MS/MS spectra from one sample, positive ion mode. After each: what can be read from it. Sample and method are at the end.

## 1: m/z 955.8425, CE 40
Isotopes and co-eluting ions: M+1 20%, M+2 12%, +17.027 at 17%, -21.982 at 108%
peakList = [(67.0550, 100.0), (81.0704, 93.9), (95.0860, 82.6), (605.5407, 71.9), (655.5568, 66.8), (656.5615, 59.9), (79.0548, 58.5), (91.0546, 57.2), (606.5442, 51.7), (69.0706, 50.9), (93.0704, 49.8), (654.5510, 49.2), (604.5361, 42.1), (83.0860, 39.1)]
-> Ion formula C60H111N2O6+; adduct and structure open. This ion alone may not settle the call. Confidence 0.97. Observed at 16.2 min.
Annotated peaks: 656.5615 = C42H74NO4+; 655.5568 = C42H73NO4+•; 654.5510 = C42H72NO4+; 606.5442 = C38H72NO4+; 605.5407 = C38H71NO4+•; 95.0860 = C7H11+; 93.0704 = C7H9+; 91.0546 = C7H7+; 83.0860 = C6H11+; 81.0704 = C6H9+; 79.0548 = C6H7+; 69.0706 = C5H9+; 67.0550 = C5H7+

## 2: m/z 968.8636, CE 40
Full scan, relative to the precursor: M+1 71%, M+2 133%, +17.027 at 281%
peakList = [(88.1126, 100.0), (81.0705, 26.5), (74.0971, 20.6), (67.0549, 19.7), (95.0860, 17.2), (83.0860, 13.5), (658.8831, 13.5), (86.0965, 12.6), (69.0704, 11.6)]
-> Ion formula C62H114NO6+; adduct and structure open. Confidence 0.92. Observed at 16.1 min.
Annotated peaks: 95.0860 = C7H11+; 83.0860 = C6H11+; 81.0705 = C6H9+; 69.0704 = C5H9+; 67.0549 = C5H7+

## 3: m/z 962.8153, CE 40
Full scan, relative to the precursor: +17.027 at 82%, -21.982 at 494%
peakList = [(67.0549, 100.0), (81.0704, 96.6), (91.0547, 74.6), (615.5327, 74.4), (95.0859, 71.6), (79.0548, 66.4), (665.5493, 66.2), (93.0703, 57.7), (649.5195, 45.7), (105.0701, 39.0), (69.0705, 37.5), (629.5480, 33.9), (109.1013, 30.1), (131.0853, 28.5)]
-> C62H108NO6+; most likely C62H104O6 as [M+NH4]+. No structure assigned. Confidence 0.94. Observed at 15.9 min.
Annotated peaks: 665.5493 = C44H73O4+; 649.5195 = C43H69O4+; 131.0853 = C10H11+; 109.1013 = C8H13+; 105.0701 = C8H9+; 95.0859 = C7H11+; 93.0703 = C7H9+; 91.0547 = C7H7+; 81.0704 = C6H9+; 79.0548 = C6H7+; 69.0705 = C5H9+; 67.0549 = C5H7+

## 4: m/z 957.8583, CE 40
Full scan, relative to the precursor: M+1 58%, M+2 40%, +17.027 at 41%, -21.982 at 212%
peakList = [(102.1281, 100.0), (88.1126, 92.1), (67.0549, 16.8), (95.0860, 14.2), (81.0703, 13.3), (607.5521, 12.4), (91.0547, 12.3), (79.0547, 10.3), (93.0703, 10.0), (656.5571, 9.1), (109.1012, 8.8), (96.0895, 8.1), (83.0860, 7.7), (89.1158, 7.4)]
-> Ion formula C60H113N2O6+; adduct and structure open. This ion alone may not settle the call. Confidence 0.97. Observed at 16.5 min.
Annotated peaks: 109.1012 = C8H13+; 102.1281 = C6H16N+; 95.0860 = C7H11+; 93.0703 = C7H9+; 91.0547 = C7H7+; 88.1126 = C5H14N+; 83.0860 = C6H11+; 81.0703 = C6H9+; 79.0547 = C6H7+; 67.0549 = C5H7+

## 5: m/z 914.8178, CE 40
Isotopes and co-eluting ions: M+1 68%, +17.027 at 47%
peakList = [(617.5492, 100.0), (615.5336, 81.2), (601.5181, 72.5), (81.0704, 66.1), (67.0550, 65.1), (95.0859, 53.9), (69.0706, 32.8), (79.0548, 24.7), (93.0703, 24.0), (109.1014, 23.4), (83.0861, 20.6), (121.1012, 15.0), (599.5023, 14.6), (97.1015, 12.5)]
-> [M+NH4]+ of TG 55:4, C58H104O6 (rule-based lipid annotation). Observed at 16.2 min.
Annotated peaks: 617.5492 = C40H73O4+; 615.5336 = C40H71O4+; 601.5181 = C39H69O4+; 599.5023 = C39H67O4+; 121.1012 = C9H13+; 109.1014 = C8H13+; 97.1015 = C7H13+; 95.0859 = C7H11+; 93.0703 = C7H9+; 83.0861 = C6H11+; 81.0704 = C6H9+; 79.0548 = C6H7+; 69.0706 = C5H9+; 67.0550 = C5H7+

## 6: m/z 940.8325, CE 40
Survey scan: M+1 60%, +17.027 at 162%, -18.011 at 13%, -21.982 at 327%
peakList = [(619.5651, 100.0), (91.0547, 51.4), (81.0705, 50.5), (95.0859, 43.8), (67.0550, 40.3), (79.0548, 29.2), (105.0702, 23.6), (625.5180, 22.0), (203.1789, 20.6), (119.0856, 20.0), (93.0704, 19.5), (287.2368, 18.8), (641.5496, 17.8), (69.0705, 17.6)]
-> C60H110NO6+; most likely C60H106O6 as [M+NH4]+. No structure assigned. Class: Glycerolipids. Confidence 0.98. Observed at 16.5 min.
Annotated peaks: 641.5496 = C42H73O4+; 625.5180 = C41H69O4+; 619.5651 = C40H75O4+; 287.2368 = C20H31O+; 119.0856 = C9H11+; 105.0702 = C8H9+; 95.0859 = C7H11+; 93.0704 = C7H9+; 91.0547 = C7H7+; 81.0705 = C6H9+; 79.0548 = C6H7+; 69.0705 = C5H9+; 67.0550 = C5H7+

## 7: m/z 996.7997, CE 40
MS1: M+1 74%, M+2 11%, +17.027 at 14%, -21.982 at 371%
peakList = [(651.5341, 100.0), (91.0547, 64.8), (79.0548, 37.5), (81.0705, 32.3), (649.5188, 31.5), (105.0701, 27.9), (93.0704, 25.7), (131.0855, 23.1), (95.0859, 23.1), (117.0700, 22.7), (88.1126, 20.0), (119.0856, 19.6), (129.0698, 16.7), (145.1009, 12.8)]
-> Ion formula C65H106NO6+; adduct and structure open. Class: Glycerolipids. Confidence 1.00. Observed at 15.7 min.
Annotated peaks: 651.5341 = C43H71O4+; 649.5188 = C43H69O4+; 145.1009 = C11H13+; 131.0855 = C10H11+; 129.0698 = C10H9+; 119.0856 = C9H11+; 117.0700 = C9H9+; 105.0701 = C8H9+; 95.0859 = C7H11+; 93.0704 = C7H9+; 91.0547 = C7H7+; 81.0705 = C6H9+; 79.0548 = C6H7+

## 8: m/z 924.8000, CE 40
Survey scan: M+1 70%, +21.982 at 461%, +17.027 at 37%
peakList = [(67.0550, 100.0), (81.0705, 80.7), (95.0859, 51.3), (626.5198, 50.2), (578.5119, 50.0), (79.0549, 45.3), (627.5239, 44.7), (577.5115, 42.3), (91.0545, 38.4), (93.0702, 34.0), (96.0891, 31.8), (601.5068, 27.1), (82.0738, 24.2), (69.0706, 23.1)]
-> Ion formula C59H106NO6+; adduct and structure open. Confidence 0.90. Observed at 15.6 min.
Annotated peaks: 627.5239 = C40H69NO4+•; 626.5198 = C40H68NO4+; 601.5068 = C38H67NO4+•; 577.5115 = C36H67NO4+•; 95.0859 = C7H11+; 93.0702 = C7H9+; 91.0545 = C7H7+; 81.0705 = C6H9+; 79.0549 = C6H7+; 69.0706 = C5H9+; 67.0550 = C5H7+

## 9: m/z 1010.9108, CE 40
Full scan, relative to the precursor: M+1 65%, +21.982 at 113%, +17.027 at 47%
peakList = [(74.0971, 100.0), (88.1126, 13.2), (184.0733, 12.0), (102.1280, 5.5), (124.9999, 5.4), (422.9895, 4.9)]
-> Ion formula C65H120NO6+; adduct and structure open. Class: Glycerolipids. Confidence 0.94. Observed at 16.6 min.
Annotated peaks: 184.0733 = C9H12O4+•

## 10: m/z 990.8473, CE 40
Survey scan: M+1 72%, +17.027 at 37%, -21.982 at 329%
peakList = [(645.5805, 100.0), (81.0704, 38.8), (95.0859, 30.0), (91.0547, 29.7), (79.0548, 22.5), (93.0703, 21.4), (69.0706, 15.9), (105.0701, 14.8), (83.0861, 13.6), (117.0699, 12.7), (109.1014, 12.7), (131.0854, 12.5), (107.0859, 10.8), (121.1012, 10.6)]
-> C64H112NO6+; most likely C64H108O6 as [M+NH4]+. No structure assigned. Class: Glycerolipids. Confidence 0.99. Observed at 16.3 min.
Annotated peaks: 645.5805 = C42H77O4+; 131.0854 = C10H11+; 121.1012 = C9H13+; 117.0699 = C9H9+; 109.1014 = C8H13+; 107.0859 = C8H11+; 105.0701 = C8H9+; 95.0859 = C7H11+; 93.0703 = C7H9+; 91.0547 = C7H7+; 83.0861 = C6H11+; 81.0704 = C6H9+; 79.0548 = C6H7+; 69.0706 = C5H9+

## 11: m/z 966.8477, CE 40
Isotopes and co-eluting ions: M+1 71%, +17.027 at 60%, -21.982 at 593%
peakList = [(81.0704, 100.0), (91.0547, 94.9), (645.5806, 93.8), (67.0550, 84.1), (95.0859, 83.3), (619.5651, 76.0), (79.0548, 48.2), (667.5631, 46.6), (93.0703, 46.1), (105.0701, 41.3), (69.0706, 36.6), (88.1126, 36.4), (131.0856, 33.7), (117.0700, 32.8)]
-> Ion formula C62H112NO6+; adduct and structure open. Class: Glycerolipids. Confidence 0.97. Observed at 16.5 min.
Annotated peaks: 645.5806 = C42H77O4+; 619.5651 = C40H75O4+; 131.0856 = C10H11+; 117.0700 = C9H9+; 105.0701 = C8H9+; 95.0859 = C7H11+; 93.0703 = C7H9+; 91.0547 = C7H7+; 81.0704 = C6H9+; 79.0548 = C6H7+; 69.0706 = C5H9+; 67.0550 = C5H7+

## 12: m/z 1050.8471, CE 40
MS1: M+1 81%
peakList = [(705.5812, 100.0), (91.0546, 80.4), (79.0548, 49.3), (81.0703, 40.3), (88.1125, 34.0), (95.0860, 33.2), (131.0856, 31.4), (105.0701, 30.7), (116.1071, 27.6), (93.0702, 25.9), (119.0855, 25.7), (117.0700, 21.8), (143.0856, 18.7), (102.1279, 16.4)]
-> Ion formula C69H112NO6+; adduct and structure open. Class: Glycerolipids. Confidence 0.97. Observed at 16.0 min.
Annotated peaks: 705.5812 = C47H77O4+; 143.0856 = C11H11+; 131.0856 = C10H11+; 119.0855 = C9H11+; 117.0700 = C9H9+; 105.0701 = C8H9+; 95.0860 = C7H11+; 93.0702 = C7H9+; 91.0546 = C7H7+; 81.0703 = C6H9+; 79.0548 = C6H7+

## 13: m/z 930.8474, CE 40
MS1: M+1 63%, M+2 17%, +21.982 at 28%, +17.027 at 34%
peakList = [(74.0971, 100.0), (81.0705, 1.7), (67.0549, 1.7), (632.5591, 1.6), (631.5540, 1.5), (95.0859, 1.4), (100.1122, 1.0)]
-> Ion formula C59H112NO6+; adduct and structure open. Class: Glycerolipids. Confidence 0.97. Observed at 16.1 min.

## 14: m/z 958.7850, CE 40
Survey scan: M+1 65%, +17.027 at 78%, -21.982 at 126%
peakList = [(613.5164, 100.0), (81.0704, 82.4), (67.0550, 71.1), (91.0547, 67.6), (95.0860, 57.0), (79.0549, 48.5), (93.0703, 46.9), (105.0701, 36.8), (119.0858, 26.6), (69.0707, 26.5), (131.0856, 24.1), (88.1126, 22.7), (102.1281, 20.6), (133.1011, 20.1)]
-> Ion formula C60H105NNaO6+; adduct and structure open. This ion alone may not settle the call. Confidence 0.91. Observed at 15.6 min.
Annotated peaks: 613.5164 = C38H70NaO4+; 133.1011 = C10H13+; 131.0856 = C10H11+; 119.0858 = C9H11+; 105.0701 = C8H9+; 102.1281 = C6H16N+; 95.0860 = C7H11+; 93.0703 = C7H9+; 91.0547 = C7H7+; 88.1126 = C5H14N+; 81.0704 = C6H9+; 79.0549 = C6H7+; 69.0707 = C5H9+; 67.0550 = C5H7+

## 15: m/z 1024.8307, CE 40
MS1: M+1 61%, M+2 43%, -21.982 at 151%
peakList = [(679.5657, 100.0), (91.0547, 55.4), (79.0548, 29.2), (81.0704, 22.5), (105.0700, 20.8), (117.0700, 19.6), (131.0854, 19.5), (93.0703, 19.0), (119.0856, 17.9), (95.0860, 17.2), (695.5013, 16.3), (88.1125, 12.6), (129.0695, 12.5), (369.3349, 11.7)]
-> C67H110NO6+; most likely C67H106O6 as [M+NH4]+. No structure assigned. Class: Glycerolipids. Confidence 0.98. Observed at 16.0 min.
Annotated peaks: 679.5657 = C45H75O4+; 131.0854 = C10H11+; 129.0695 = C10H9+; 119.0856 = C9H11+; 117.0700 = C9H9+; 105.0700 = C8H9+; 95.0860 = C7H11+; 93.0703 = C7H9+; 91.0547 = C7H7+; 81.0704 = C6H9+; 79.0548 = C6H7+

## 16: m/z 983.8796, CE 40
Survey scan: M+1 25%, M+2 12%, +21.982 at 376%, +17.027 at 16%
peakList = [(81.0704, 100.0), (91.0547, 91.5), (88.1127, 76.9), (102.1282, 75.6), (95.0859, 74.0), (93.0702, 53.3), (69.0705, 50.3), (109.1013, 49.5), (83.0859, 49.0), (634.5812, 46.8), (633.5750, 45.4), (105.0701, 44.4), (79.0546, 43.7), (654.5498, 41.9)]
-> Ion formula C62H115N2O6+; adduct and structure open. This ion alone may not settle the call. Confidence 0.93. Observed at 16.5 min.
Annotated peaks: 654.5498 = C42H72NO4+; 634.5812 = C40H76NO4+; 109.1013 = C8H13+; 105.0701 = C8H9+; 102.1282 = C6H16N+; 95.0859 = C7H11+; 93.0702 = C7H9+; 91.0547 = C7H7+; 88.1127 = C5H14N+; 83.0859 = C6H11+; 81.0704 = C6H9+; 79.0546 = C6H7+; 69.0705 = C5H9+

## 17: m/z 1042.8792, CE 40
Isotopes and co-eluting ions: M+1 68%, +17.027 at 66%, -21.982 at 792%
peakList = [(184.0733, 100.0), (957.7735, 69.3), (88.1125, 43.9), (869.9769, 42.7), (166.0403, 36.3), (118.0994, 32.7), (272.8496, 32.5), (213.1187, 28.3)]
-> Unknown. Observed at 16.0 min.

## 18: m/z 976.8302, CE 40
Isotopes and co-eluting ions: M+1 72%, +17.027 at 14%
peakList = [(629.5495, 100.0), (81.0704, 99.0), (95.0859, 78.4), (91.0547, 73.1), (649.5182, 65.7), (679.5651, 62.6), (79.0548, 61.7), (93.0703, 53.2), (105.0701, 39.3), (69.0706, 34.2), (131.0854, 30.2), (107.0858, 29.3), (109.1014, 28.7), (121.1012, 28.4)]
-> Level 3: TG 60:8 | C63H106O6 | [M+NH4]+. Sum composition; the individual chains are not resolved. Observed at 16.0 min.
Annotated peaks: 679.5651 = C45H75O4+; 649.5182 = C43H69O4+; 629.5495 = C41H73O4+; 131.0854 = C10H11+; 121.1012 = C9H13+; 109.1014 = C8H13+; 107.0858 = C8H11+; 105.0701 = C8H9+; 95.0859 = C7H11+; 93.0703 = C7H9+; 91.0547 = C7H7+; 81.0704 = C6H9+; 79.0548 = C6H7+; 69.0706 = C5H9+

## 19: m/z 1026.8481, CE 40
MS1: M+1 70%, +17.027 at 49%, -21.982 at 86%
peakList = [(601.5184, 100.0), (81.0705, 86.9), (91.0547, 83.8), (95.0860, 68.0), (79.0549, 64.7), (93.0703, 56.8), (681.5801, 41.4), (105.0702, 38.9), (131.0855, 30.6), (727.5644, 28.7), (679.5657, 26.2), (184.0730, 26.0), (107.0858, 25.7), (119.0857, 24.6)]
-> Ion formula probably C67H112NO6+. Observed at 16.0 min.
Annotated peaks: 727.5644 = C49H75O4+; 681.5801 = C45H77O4+; 679.5657 = C45H75O4+; 601.5184 = C39H69O4+; 184.0730 = C9H12O4+•; 131.0855 = C10H11+; 119.0857 = C9H11+; 107.0858 = C8H11+; 105.0702 = C8H9+; 95.0860 = C7H11+; 93.0703 = C7H9+; 91.0547 = C7H7+; 81.0705 = C6H9+; 79.0549 = C6H7+

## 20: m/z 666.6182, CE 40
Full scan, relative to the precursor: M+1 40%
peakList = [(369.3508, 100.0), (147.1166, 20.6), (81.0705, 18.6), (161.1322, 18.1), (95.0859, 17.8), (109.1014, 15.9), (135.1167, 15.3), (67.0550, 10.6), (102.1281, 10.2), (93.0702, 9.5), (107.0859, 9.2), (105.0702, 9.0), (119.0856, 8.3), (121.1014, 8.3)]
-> Ion formula C45H80NO2+; adduct and structure open. Class: Steroids and steroid derivatives. Confidence 1.00. Observed at 16.3 min.
Annotated peaks: 369.3508 = C27H45+; 161.1322 = C12H17+; 147.1166 = C11H15+; 135.1167 = C10H15+; 121.1014 = C9H13+; 119.0856 = C9H11+; 109.1014 = C8H13+; 107.0859 = C8H11+; 105.0702 = C8H9+; 95.0859 = C7H11+; 93.0702 = C7H9+; 81.0705 = C6H9+; 67.0550 = C5H7+

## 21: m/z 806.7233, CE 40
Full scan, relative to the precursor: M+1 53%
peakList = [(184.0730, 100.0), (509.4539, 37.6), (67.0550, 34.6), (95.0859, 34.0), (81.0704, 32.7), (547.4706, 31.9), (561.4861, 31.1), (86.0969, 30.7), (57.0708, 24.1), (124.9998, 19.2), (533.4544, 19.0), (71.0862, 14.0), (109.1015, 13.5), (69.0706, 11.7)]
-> Level 4: C50H96NO6+. Observed at 15.7 min.
Annotated peaks: 547.4706 = C35H63O4+; 184.0730 = C9H12O4+•; 109.1015 = C8H13+; 95.0859 = C7H11+; 86.0969 = C5H12N+; 81.0704 = C6H9+; 71.0862 = C5H11+; 69.0706 = C5H9+; 67.0550 = C5H7+; 57.0708 = C4H9+

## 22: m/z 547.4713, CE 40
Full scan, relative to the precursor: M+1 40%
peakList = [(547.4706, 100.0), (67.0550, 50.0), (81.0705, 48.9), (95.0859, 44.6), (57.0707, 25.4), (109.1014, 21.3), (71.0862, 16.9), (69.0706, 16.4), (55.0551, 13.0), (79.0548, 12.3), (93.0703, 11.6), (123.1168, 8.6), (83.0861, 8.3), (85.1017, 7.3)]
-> Ion formula C35H63O4+; adduct and structure open. Class: Glycerolipids. Confidence 0.99. Observed at 15.8 min.
Annotated peaks: 547.4706 = C35H63O4+ (precursor); 123.1168 = C9H15+; 109.1014 = C8H13+; 95.0859 = C7H11+; 93.0703 = C7H9+; 85.1017 = C6H13+; 83.0861 = C6H11+; 81.0705 = C6H9+; 79.0548 = C6H7+; 71.0862 = C5H11+; 69.0706 = C5H9+; 67.0550 = C5H7+; 57.0707 = C4H9+; 55.0551 = C4H7+

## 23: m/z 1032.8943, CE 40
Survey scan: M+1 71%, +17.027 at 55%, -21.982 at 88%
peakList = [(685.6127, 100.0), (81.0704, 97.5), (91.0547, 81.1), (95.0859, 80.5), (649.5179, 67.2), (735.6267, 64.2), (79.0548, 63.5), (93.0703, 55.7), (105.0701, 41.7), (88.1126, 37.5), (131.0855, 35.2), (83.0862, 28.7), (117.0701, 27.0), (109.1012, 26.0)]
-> Ion formula C65H119NNaO6+; adduct and structure open. This ion alone may not settle the call. Confidence 0.92. Observed at 16.6 min.
Annotated peaks: 649.5179 = C41H70NaO4+; 131.0855 = C10H11+; 117.0701 = C9H9+; 109.1012 = C8H13+; 105.0701 = C8H9+; 95.0859 = C7H11+; 93.0703 = C7H9+; 91.0547 = C7H7+; 88.1126 = C5H14N+; 83.0862 = C6H11+; 81.0704 = C6H9+; 79.0548 = C6H7+

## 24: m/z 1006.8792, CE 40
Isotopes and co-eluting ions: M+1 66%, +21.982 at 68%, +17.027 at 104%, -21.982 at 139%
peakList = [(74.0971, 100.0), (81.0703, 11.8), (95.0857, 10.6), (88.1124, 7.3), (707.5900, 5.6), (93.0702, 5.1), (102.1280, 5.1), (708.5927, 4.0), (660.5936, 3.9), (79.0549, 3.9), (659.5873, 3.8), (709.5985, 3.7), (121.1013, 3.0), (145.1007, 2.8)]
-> Ion formula C65H116NO6+; adduct and structure open. Class: Glycerolipids. Confidence 0.98. Observed at 16.2 min.
Annotated peaks: 95.0857 = C7H11+; 93.0702 = C7H9+; 81.0703 = C6H9+

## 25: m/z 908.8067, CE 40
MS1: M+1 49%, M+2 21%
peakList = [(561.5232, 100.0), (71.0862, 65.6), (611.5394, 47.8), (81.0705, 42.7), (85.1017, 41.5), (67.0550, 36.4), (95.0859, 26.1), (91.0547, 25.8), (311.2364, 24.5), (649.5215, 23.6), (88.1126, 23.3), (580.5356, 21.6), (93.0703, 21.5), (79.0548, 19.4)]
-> Ion formula C59H106NO5+; adduct and structure open. Confidence 0.99. Observed at 16.2 min.
Annotated peaks: 611.5394 = C41H71O3+; 561.5232 = C37H69O3+; 311.2364 = C22H31O+; 95.0859 = C7H11+; 93.0703 = C7H9+; 91.0547 = C7H7+; 85.1017 = C6H13+; 81.0705 = C6H9+; 79.0548 = C6H7+; 71.0862 = C5H11+; 67.0550 = C5H7+

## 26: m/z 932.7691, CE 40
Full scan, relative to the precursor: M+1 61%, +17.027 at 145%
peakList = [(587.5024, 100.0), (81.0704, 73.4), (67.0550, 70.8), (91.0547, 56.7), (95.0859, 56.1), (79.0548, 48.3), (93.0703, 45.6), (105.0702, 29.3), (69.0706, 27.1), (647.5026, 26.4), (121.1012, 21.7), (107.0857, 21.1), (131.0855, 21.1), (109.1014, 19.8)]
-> Ion formula C60H102NO6+; adduct and structure open. Class: Glycerolipids. Confidence 0.99. Observed at 15.5 min.
Annotated peaks: 647.5026 = C43H67O4+; 587.5024 = C38H67O4+; 131.0855 = C10H11+; 121.1012 = C9H13+; 109.1014 = C8H13+; 107.0857 = C8H11+; 105.0702 = C8H9+; 95.0859 = C7H11+; 93.0703 = C7H9+; 91.0547 = C7H7+; 81.0704 = C6H9+; 79.0548 = C6H7+; 69.0706 = C5H9+; 67.0550 = C5H7+

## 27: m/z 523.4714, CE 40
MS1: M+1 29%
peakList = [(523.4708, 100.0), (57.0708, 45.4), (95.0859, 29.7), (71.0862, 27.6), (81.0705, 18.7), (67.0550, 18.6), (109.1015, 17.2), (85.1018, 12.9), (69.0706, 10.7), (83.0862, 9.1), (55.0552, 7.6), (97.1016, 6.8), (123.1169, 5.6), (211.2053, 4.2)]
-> Ion formula C33H63O4+; adduct and structure open. Class: Glycerolipids. Confidence 1.00. Observed at 16.1 min.
Annotated peaks: 523.4708 = C33H63O4+ (precursor); 211.2053 = C14H27O+; 123.1169 = C9H15+; 109.1015 = C8H13+; 97.1016 = C7H13+; 95.0859 = C7H11+; 85.1018 = C6H13+; 83.0862 = C6H11+; 81.0705 = C6H9+; 71.0862 = C5H11+; 69.0706 = C5H9+; 67.0550 = C5H7+; 57.0708 = C4H9+; 55.0552 = C4H7+

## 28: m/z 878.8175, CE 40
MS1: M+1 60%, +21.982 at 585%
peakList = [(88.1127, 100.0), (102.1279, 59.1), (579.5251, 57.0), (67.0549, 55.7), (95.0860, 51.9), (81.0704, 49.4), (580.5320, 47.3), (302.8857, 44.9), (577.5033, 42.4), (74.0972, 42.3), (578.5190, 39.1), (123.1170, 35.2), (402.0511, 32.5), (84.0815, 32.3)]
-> Ion formula C55H108NO6+; adduct and structure open. Class: Glycerolipids. Confidence 1.00. Observed at 16.3 min.
Annotated peaks: 580.5320 = C36H70NO4+; 578.5190 = C36H68NO4+; 123.1170 = C9H15+; 95.0860 = C7H11+; 81.0704 = C6H9+; 67.0549 = C5H7+

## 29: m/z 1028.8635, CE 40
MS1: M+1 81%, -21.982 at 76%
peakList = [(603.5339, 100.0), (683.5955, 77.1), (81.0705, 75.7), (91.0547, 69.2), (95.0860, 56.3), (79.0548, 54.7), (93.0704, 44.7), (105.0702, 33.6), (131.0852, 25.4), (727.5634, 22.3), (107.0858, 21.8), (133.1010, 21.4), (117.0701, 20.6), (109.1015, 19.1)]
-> Ion formula C65H115NNaO6+; adduct and structure open. This ion alone may not settle the call. Confidence 0.91. Observed at 16.3 min.
Annotated peaks: 727.5634 = C47H76NaO4+; 133.1010 = C10H13+; 131.0852 = C10H11+; 117.0701 = C9H9+; 109.1015 = C8H13+; 107.0858 = C8H11+; 105.0702 = C8H9+; 95.0860 = C7H11+; 93.0704 = C7H9+; 91.0547 = C7H7+; 81.0705 = C6H9+; 79.0548 = C6H7+

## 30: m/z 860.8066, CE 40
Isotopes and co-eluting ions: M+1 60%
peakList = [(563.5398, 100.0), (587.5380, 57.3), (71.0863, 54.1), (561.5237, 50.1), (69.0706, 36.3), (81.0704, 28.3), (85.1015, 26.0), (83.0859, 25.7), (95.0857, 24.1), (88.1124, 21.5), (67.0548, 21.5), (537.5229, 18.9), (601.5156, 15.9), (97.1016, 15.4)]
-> Ion formula C55H106NO5+; adduct and structure open. Class: Glycerolipids. Confidence 0.97. Observed at 16.6 min.
Annotated peaks: 563.5398 = C37H71O3+; 561.5237 = C37H69O3+; 537.5229 = C35H69O3+; 97.1016 = C7H13+; 95.0857 = C7H11+; 85.1015 = C6H13+; 83.0859 = C6H11+; 81.0704 = C6H9+; 71.0863 = C5H11+; 69.0706 = C5H9+; 67.0548 = C5H7+

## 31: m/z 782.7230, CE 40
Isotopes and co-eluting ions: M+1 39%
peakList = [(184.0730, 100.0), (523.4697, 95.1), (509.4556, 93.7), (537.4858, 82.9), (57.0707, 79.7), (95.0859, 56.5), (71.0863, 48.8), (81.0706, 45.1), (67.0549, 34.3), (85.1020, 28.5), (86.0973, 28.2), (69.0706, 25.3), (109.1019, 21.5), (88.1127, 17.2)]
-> Level 4: C48H96NO6+. Observed at 16.0 min.
Annotated peaks: 509.4556 = C32H61O4+; 184.0730 = C9H12O4+•; 109.1019 = C8H13+; 95.0859 = C7H11+; 88.1127 = C5H14N+; 86.0973 = C5H12N+; 85.1020 = C6H13+; 81.0706 = C6H9+; 71.0863 = C5H11+; 69.0706 = C5H9+; 67.0549 = C5H7+; 57.0707 = C4H9+

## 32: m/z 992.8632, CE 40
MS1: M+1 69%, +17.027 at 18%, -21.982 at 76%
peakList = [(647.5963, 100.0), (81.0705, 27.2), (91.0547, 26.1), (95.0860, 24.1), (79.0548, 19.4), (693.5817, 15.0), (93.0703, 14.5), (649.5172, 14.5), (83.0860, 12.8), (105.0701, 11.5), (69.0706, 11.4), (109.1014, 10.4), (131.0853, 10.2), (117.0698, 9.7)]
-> Level 3: TG 61:7 | C64H110O6 | [M+NH4]+. Observed at 16.6 min.
Annotated peaks: 693.5817 = C46H77O4+; 647.5963 = C42H79O4+; 131.0853 = C10H11+; 117.0698 = C9H9+; 109.1014 = C8H13+; 105.0701 = C8H9+; 95.0860 = C7H11+; 93.0703 = C7H9+; 91.0547 = C7H7+; 83.0860 = C6H11+; 81.0705 = C6H9+; 79.0548 = C6H7+; 69.0706 = C5H9+

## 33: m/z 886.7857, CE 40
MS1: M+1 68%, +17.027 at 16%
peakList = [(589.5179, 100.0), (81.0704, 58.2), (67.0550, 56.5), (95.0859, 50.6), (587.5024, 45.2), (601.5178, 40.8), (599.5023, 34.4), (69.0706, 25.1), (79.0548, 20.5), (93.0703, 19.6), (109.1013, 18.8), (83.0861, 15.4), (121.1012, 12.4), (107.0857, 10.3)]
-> Lipid: TG 53:4 (C56H100O6, [M+NH4]+). Observed at 15.9 min.
Annotated peaks: 601.5178 = C39H69O4+; 599.5023 = C39H67O4+; 589.5179 = C38H69O4+; 587.5024 = C38H67O4+; 121.1012 = C9H13+; 109.1013 = C8H13+; 107.0857 = C8H11+; 95.0859 = C7H11+; 93.0703 = C7H9+; 83.0861 = C6H11+; 81.0704 = C6H9+; 79.0548 = C6H7+; 69.0706 = C5H9+; 67.0550 = C5H7+

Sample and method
Organism or sample type: Mus musculus
Acquired on: Thermo Q Exactive Plus Orbitrap
Time: 2 weeks post-surgery
Material: heart
Method: positive ion mode, reversed phase C18
Treatment: transverse aortic constriction
Genotype: Fgf21 floxed control (wild type)
Dataset: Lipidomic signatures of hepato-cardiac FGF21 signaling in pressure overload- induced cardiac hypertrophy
